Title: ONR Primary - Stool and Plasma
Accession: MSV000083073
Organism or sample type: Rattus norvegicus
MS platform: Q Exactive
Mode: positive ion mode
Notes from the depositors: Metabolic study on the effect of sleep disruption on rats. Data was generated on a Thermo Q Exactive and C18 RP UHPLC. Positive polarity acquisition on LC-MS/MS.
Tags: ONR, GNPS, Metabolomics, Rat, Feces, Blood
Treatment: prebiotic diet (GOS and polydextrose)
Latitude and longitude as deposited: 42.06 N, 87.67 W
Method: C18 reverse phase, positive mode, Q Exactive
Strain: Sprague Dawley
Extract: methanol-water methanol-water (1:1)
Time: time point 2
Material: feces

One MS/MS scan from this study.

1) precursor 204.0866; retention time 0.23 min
strong (>30%): 84.081 [C5H10N+ (loss of C3H4O5)] 126.055 [C6H8NO2+ (loss of C2H6O3)] 129.102 130.086 [C6H12NO2+ (loss of C2H2O3)]
medium (5-30%): 70.066 [C4H8N+ (loss of C4H6O5)] 72.081 [C4H10N+ (loss of C4H4O5)] 84.045 [C4H6NO+ (loss of C4H8O4)] 85.085 114.091 [C6H12NO+ (loss of C2H2O4)] 126.092 [C7H12NO+ (loss of CH2O4)] 138.055 [C7H8NO2+ (loss of CH6O3)] 141.102 144.065 [C6H10NO3+ (loss of C2H4O2)] 144.102 147.113 186.112 187.107 193.988
Result: Ion formula C8H14NO5+; adduct and structure open.
